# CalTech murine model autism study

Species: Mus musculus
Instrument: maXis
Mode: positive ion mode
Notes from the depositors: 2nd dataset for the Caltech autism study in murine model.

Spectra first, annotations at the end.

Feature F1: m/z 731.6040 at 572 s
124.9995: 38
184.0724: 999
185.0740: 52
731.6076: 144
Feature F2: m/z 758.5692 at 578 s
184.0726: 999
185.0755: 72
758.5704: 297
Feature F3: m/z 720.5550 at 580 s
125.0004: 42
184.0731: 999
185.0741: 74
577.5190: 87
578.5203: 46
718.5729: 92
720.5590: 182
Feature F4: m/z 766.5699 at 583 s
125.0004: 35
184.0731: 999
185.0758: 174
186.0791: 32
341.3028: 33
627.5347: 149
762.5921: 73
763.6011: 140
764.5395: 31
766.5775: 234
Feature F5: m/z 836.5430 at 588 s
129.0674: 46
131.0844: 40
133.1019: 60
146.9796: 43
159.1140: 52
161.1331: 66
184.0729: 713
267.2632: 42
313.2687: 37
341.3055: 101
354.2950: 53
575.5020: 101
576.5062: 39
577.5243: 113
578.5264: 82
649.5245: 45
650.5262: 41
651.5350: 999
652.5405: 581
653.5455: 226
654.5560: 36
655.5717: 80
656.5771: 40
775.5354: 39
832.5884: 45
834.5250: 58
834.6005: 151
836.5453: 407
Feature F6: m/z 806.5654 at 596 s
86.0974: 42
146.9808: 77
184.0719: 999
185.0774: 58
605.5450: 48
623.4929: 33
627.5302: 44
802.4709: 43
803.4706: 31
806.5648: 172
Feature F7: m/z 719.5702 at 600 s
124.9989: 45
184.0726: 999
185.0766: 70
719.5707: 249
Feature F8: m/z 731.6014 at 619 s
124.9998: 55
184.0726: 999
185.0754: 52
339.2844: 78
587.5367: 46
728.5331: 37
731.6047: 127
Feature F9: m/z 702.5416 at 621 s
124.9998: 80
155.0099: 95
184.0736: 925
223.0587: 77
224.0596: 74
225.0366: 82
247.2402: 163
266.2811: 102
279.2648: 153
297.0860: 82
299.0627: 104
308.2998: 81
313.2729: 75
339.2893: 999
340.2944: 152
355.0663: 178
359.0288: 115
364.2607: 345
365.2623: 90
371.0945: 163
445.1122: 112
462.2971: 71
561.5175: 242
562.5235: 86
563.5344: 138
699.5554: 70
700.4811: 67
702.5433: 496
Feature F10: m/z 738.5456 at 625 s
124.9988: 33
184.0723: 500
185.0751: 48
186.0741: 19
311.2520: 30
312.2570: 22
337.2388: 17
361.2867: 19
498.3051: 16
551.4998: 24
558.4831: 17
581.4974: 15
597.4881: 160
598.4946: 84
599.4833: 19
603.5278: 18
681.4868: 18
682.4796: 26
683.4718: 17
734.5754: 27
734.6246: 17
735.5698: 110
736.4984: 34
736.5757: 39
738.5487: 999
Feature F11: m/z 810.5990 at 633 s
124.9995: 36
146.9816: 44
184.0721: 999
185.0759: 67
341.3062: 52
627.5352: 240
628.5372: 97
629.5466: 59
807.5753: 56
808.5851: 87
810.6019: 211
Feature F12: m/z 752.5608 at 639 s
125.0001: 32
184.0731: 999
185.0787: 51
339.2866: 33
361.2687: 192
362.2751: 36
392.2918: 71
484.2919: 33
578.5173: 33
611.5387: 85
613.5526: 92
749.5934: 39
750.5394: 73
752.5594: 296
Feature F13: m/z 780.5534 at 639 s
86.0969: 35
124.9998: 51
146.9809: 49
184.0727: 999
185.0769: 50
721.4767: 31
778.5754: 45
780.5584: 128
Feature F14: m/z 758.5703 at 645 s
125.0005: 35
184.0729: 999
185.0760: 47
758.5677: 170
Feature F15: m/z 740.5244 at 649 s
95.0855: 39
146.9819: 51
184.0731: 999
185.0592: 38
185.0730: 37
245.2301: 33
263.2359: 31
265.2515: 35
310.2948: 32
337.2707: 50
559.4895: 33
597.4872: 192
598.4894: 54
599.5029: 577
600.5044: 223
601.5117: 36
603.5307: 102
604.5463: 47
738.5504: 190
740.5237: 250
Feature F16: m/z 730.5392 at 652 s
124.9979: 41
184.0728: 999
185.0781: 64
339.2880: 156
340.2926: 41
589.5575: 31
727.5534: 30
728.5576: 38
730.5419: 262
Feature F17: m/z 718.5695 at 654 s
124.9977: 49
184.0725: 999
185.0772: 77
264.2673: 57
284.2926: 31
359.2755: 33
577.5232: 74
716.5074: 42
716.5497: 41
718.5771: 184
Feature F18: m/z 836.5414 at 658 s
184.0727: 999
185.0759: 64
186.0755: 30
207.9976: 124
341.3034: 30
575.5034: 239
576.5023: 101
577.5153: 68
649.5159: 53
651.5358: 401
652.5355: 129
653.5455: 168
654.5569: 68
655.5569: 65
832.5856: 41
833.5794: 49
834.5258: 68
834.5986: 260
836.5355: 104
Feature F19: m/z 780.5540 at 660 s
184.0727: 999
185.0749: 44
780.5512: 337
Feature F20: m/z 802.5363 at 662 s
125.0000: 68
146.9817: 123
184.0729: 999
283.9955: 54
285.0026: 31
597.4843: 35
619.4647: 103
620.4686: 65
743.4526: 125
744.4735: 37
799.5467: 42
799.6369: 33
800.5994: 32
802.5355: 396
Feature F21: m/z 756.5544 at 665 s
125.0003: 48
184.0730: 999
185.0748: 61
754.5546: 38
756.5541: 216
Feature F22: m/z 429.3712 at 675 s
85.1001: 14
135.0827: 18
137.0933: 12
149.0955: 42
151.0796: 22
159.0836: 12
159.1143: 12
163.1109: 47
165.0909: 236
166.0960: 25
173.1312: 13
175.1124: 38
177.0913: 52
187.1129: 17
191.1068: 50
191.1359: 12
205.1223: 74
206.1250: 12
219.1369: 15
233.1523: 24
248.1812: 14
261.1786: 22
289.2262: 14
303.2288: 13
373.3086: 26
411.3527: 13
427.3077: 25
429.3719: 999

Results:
F1 (731.6040): Fragments are those of a sphingomyelin. Mass fits SM 36:1;O2, C41H83N2O6P, as [M+H]+. Sum composition; the individual chains are not resolved.
F2 (758.5692): Lipid: PC 34:2 (C42H80NO8P, [M+H]+).
F3 (720.5550): Level 3: PC 31:0 | C39H78NO8P | [M+H]+.
F4 (766.5699): Lipid: PC O-36:5 (C44H80NO7P, [M+H]+).
F5 (836.5430): Likely formula C46H78NO10P ([M+H]+, ion C46H79NO10P+). Estimated probability 0.96.
F6 (806.5654): Likely formula C46H80NO8P ([M+H]+, ion C46H81NO8P+). Estimated probability 0.92.
F7 (719.5702): Likely formula C39H79N2O7P ([M+H]+, ion C39H80N2O7P+).
F8 (731.6014): Lipid: SM 36:1;O2 (C41H83N2O6P, [M+H]+).
F9 (702.5416): Composition C39H77NO7P+; not identified further.
F10 (738.5456): [M+H]+ of PC O-34:5, C42H76NO7P (rule-based lipid annotation).
F11 (810.5990): Likely formula C46H84NO8P ([M+H]+, ion C46H85NO8P+). Estimated probability 0.91.
F12 (752.5608): Composition C43H79NO7P+; not identified further. Estimated probability 0.93.
F13 (780.5534): Likely formula C44H78NO8P ([M+H]+, ion C44H79NO8P+). Likely class: Glycerophospholipids.
F14 (758.5703): Level 3: PC 34:2 | C42H80NO8P | [M+H]+.
F15 (740.5244): Composition C41H75NO8P+; not identified further. Estimated probability 0.95.
F16 (730.5392): Level 3: PC 32:2 | C40H76NO8P | [M+H]+.
F17 (718.5695): ether phosphatidylcholine; PC O-32:1; C40H80NO7P; [M+H]+.
F18 (836.5414): phosphatidylserine; PS 40:6; C46H78NO10P; [M+H]+.
F19 (780.5540): Likely formula C44H78NO8P ([M+H]+, ion C44H79NO8P+).
F20 (802.5363): Composition C44H78NNaO8P+; not identified further.
F21 (756.5544): PC 34:3, C42H78NO8P, [M+H]+; phosphatidylcholine by its class-specific fragments.
F22 (429.3712): Composition C29H49O2+; not identified further.
